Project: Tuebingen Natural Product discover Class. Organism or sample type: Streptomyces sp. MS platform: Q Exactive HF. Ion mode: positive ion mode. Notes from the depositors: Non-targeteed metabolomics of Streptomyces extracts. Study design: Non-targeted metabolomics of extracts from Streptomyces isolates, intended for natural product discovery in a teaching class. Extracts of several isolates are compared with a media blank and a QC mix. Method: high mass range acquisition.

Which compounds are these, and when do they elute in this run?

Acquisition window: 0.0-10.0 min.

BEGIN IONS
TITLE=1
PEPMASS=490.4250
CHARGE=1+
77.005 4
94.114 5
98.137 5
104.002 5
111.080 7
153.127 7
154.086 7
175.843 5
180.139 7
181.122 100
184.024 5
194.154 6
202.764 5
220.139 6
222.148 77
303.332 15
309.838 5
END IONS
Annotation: The ion is C31H56NO3+. (p = 0.91). RT = 7.7 min.
Assigned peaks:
- 222.148: C13H20NO2+
- 194.154: C12H20NO+
- 181.122: C11H17O2+
- 180.139: C11H18NO+
- 154.086: C8H12NO2+
- 153.127: C10H17O+
- 111.080: C7H11O+

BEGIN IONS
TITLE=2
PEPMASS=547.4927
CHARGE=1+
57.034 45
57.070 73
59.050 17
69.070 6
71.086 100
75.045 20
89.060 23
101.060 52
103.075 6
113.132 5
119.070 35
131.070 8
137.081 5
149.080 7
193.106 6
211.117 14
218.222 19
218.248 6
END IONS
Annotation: Ion C32H67O6+, likely [M+H]+ of C32H66O6; structure open. Likely class: Glycerolipids. (p = 0.94). RT = 7.2 min.
Ranked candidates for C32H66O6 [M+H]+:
- CCCCCCCCCCCCOCC(O)COCCOCC(O)COCCCCCCCCCCCC: 18%
- not listed: 82%
Assigned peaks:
- 211.117: C8H19O6+
- 193.106: C8H17O5+
- 149.080: C6H13O4+
- 137.081: C5H13O4+
- 131.070: C6H11O3+
- 119.070: C5H11O3+
- 113.132: C8H17+
- 103.075: C5H11O2+
- 101.060: C5H9O2+
- 75.045: C3H7O2+
- 71.086: C5H11+
- 69.070: C5H9+
- 59.050: C3H7O+
- 57.070: C4H9+
- 57.034: C3H5O+

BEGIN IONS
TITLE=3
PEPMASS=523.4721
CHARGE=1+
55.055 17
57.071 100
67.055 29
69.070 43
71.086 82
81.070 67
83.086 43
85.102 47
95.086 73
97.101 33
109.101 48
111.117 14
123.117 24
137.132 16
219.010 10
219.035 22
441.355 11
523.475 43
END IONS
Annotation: Ion C33H63O4+, likely [M+H-H2O]+ of C33H64O5; structure open. Likely class: Glycerolipids. (p = 0.93). RT = 8.1 min.
Assigned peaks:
- 523.475: precursor
- 137.132: C10H17+
- 123.117: C9H15+
- 111.117: C8H15+
- 109.101: C8H13+
- 97.101: C7H13+
- 95.086: C7H11+
- 85.102: C6H13+
- 83.086: C6H11+
- 81.070: C6H9+
- 71.086: C5H11+
- 69.070: C5H9+
- 67.055: C5H7+
- 57.071: C4H9+
- 55.055: C4H7+

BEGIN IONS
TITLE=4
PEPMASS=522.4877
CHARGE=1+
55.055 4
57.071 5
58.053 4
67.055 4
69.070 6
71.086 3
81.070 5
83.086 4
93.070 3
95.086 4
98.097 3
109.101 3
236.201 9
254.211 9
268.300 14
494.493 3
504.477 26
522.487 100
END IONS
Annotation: Ion C33H64NO3+; neutral C33H63NO3, RDBE 3; structure open. RT = 7.8 min.
Assigned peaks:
- 522.487: precursor
- 504.477: C33H62NO2+ loss of H2O
- 494.493: C32H64NO2+ loss of CO
- 268.300: C18H38N+
- 254.211: C15H28NO2+
- 236.201: C15H26NO+
- 109.101: C8H13+
- 98.097: C6H12N+
- 95.086: C7H11+
- 93.070: C7H9+
- 83.086: C6H11+
- 81.070: C6H9+
- 71.086: C5H11+
- 69.070: C5H9+
- 67.055: C5H7+
- 57.071: C4H9+
- 55.055: C4H7+

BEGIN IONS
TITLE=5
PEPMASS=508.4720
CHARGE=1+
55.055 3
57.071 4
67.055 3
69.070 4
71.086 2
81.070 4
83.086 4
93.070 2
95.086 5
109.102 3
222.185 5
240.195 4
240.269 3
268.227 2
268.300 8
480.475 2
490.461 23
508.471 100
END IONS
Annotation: The ion is C32H62NO3+. (p = 0.93). RT = 7.5 min.
Assigned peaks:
- 508.471: precursor
- 490.461: C32H60NO2+ loss of H2O
- 268.300: C18H38N+
- 268.227: C16H30NO2+
- 240.269: C16H34N+
- 222.185: C14H24NO+
- 109.102: C8H13+
- 95.086: C7H11+
- 93.070: C7H9+
- 83.086: C6H11+
- 81.070: C6H9+
- 71.086: C5H11+
- 69.070: C5H9+
- 67.055: C5H7+
- 57.071: C4H9+
- 55.055: C4H7+

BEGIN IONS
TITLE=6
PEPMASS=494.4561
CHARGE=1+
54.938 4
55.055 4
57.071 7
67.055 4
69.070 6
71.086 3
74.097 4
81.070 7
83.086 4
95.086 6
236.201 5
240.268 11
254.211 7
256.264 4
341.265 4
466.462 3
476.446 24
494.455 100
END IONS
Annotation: Tentative composition C31H60NO3+. (p = 0.79). RT = 7.1 min.
Assigned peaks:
- 494.455: precursor
- 476.446: C31H58NO2+ loss of H2O
- 466.462: C30H60NO2+ loss of CO
- 256.264: C16H34NO+
- 254.211: C15H28NO2+
- 240.268: C16H34N+
- 236.201: C15H26NO+
- 95.086: C7H11+
- 83.086: C6H11+
- 81.070: C6H9+
- 74.097: C4H12N+
- 71.086: C5H11+
- 69.070: C5H9+
- 67.055: C5H7+
- 57.071: C4H9+
- 55.055: C4H7+

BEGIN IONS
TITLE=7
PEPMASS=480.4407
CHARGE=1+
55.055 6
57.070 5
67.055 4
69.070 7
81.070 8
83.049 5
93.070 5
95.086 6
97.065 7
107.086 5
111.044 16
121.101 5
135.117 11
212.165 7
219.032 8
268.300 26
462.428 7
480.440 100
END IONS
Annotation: Ion C30H58NO3+, likely [M+H]+ of C30H57NO3; structure open. (p = 0.79). RT = 7.5 min.
Ranked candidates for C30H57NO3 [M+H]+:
- CCCCCCCCC=CCCCCCCCCNC(=O)CCCCCCCCCCC(=O)O (in silico): 10%
- not listed: 90%
Assigned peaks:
- 480.440: precursor
- 268.300: C18H38N+
- 212.165: C12H22NO2+
- 135.117: C10H15+
- 121.101: C9H13+
- 111.044: C6H7O2+
- 107.086: C8H11+
- 97.065: C6H9O+
- 95.086: C7H11+
- 93.070: C7H9+
- 83.049: C5H7O+
- 81.070: C6H9+
- 69.070: C5H9+
- 67.055: C5H7+
- 57.070: C4H9+
- 55.055: C4H7+

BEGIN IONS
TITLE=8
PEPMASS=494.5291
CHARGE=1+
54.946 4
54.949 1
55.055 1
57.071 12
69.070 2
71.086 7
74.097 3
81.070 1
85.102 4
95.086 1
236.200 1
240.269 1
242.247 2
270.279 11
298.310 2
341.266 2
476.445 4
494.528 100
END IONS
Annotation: Ion C33H68NO+, likely [M+H]+ of C33H67NO; structure open. (p = 0.91). RT = 7.3 min.
Assigned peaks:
- 494.528: precursor
- 270.279: C17H36NO+
- 240.269: C16H34N+
- 95.086: C7H11+
- 85.102: C6H13+
- 81.070: C6H9+
- 74.097: C4H12N+
- 71.086: C5H11+
- 69.070: C5H9+
- 57.071: C4H9+
- 55.055: C4H7+

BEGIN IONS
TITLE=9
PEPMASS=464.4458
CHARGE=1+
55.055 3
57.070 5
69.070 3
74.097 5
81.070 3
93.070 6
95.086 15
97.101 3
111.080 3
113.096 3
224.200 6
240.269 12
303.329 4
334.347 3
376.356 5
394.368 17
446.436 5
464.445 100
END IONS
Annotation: Tentative composition C30H58NO2+. (p = 0.58). RT = 7.2 min.
Assigned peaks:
- 464.445: precursor
- 446.436: C30H56NO+ loss of H2O
- 394.368: C25H48NO2+ loss of C5H10
- 334.347: C23H44N+
- 240.269: C16H34N+
- 113.096: C7H13O+
- 111.080: C7H11O+
- 97.101: C7H13+
- 95.086: C7H11+
- 93.070: C7H9+
- 81.070: C6H9+
- 74.097: C4H12N+
- 69.070: C5H9+
- 57.070: C4H9+
- 55.055: C4H7+

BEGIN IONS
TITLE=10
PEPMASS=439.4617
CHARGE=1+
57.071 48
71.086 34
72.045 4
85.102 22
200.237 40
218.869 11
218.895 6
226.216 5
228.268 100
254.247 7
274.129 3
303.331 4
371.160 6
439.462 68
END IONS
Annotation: Ion C28H59N2O+, likely [M+H]+ of C28H58N2O; structure open. Likely class: Organic carbonic acids and derivatives. (p = 0.98). RT = 7.5 min.
Ranked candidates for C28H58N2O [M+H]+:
- CCCCCCCCCCCCCCCNC(=O)NCCCCCCCCCCCC (in silico): 11%
- not listed: 89%
Assigned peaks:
- 439.462: precursor
- 228.268: C15H34N+
- 226.216: C14H28NO+
- 200.237: C13H30N+
- 85.102: C6H13+
- 71.086: C5H11+
- 57.071: C4H9+

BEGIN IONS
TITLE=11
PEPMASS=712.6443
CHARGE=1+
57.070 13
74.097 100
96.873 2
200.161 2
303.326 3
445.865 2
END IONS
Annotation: The ion is C43H86NO6+. Likely class: Glycerolipids. (p = 0.90). RT = 7.7 min.
Assigned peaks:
- 57.070: C4H9+
